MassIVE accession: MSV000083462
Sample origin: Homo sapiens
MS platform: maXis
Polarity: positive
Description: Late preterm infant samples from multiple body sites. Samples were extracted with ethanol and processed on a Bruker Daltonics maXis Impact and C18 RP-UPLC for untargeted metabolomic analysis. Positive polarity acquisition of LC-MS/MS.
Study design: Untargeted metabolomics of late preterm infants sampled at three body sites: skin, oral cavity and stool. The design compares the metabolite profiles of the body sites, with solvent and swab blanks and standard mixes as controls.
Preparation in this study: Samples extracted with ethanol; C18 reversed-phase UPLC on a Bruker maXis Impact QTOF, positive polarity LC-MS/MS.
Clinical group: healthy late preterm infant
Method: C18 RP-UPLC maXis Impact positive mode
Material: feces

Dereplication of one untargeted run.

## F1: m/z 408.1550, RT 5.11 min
206.085 5
263.081 100 C16H11N2O2+
264.084 17
281.092 37 C16H13N2O3+
282.095 7
291.076 7 C17H11N2O3+
309.087 31 C17H13N2O4+ (loss of C5H9NO)
310.089 4
362.152 4 C21H20N3O3+ (loss of CH2O2)
408.156 10 precursor
Result: Ion C22H22N3O5+, likely [M+H]+ of C22H21N3O5; structure open. Confidence 0.93.
Chance of each structure for C22H21N3O5 [M+H]+: 23% CC(C)C(NC(=O)c1cc2c([nH]c3ccccc32)c(-c2ccc(CO)o2)n1)C(=O)O (in silico); 77% none of these

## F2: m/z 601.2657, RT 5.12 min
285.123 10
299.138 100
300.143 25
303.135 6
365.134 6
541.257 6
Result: Ion C33H37N4O7+, likely [M+H]+ of C33H36N4O7; structure open. Class: Tetrapyrroles and derivatives. Confidence 0.94.

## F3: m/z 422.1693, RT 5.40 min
206.082 4 C11H12NO3+
263.080 100
264.083 19
281.091 36
282.094 6
291.076 7 C17H11N2O3+
309.086 31 C17H13N2O4+
310.089 4
422.170 8 precursor
Result: Ion C23H24N3O5+, likely [M+H]+ of C23H23N3O5; structure open. Class: Harmala alkaloids. Confidence 0.90.
Chance of each structure for C23H23N3O5 [M+H]+: 11% CC(C)CC(NC(=O)c1cc2c([nH]c3ccccc32)c(-c2ccc(CO)o2)n1)C(=O)O (in silico); 8% CCC(C)C(NC(=O)c1cc2c([nH]c3ccccc32)c(-c2ccc(CO)o2)n1)C(=O)O (in silico); 81% none of these

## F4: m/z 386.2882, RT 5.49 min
67.056 8 C5H7+
81.070 19 C6H9+
83.086 6 C6H11+
85.029 12 C4H5O2+
93.070 4 C7H9+
95.051 4 C6H7O+
95.086 57 C7H11+
96.088 7
97.102 11 C7H13+
105.070 7 C8H9+
109.101 71 C8H13+
123.116 19 C9H15+
133.102 4 C10H13+
144.101 18
149.131 4
161.132 4 C12H17+
165.088 4
165.163 31 C12H21+
183.173 33
184.178 4
327.212 5
386.288 100
Result: The ion is C21H40NO5+. Confidence 1.00.

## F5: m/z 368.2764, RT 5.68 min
81.070 8 C6H9+
85.029 100 C4H5O2+
86.031 5
95.086 7 C7H11+
107.086 5 C8H11+
109.101 7 C8H13+
119.085 4 C9H11+
121.100 4 C9H13+
123.115 5
133.100 6
144.101 16 C7H14NO2+
189.162 8
368.277 45
Result: The ion is C21H38NO4+. Class: Fatty Acyls. Confidence 1.00.

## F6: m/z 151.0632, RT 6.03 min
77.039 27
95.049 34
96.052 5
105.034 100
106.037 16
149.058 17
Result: Ion C6H7N4O+, likely [M+H]+ of C6H6N4O; structure open. Confidence 0.91.

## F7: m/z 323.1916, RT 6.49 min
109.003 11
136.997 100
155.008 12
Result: No confident match or formula.

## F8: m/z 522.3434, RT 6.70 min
86.095 4 C5H12N+
104.105 23
124.997 5 C2F3N2O+
184.069 100
185.072 6
339.283 6
522.344 20 precursor
Result: Best formula C28H42F3N5O as [M+H]+; not identified further.

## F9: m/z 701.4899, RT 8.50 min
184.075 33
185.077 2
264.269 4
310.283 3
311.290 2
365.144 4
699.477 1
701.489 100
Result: Unknown.

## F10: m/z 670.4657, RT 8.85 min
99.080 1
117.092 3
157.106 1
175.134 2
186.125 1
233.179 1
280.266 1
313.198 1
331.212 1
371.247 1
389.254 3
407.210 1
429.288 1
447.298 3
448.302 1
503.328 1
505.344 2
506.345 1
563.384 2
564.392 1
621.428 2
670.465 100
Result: No annotation.

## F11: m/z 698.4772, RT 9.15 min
115.077 12 C6H11O2+
117.091 2 C6H13O2+
157.106 3
157.123 2 C9H17O2+
164.013 1
175.133 2 C9H19O3+
184.076 25
185.118 2 C10H17O3+
186.125 2
313.195 2
389.252 3
447.300 3
505.346 2 C30H50O4P+
621.424 2
622.430 1
679.467 2
698.477 100 precursor
Result: [M+H]+ of PC 30:4, C38H68NO8P (rule-based lipid annotation).

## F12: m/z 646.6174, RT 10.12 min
250.253 8 C17H32N+
252.269 14 C17H34N+
262.255 77 C18H32N+
263.257 13
264.271 100 C18H34N+
265.274 26
280.265 17 C18H34NO+
282.281 19 C18H36NO+
283.280 7
284.296 5 C18H38NO+
337.068 5
337.106 74
610.594 5 C42H76NO+ (loss of 2 H2O)
628.605 18 C42H78NO2+ (loss of H2O)
629.614 7
632.641 5
Result: ceramide; Cer 42:3;O2; C42H79NO3; [M+H]+.
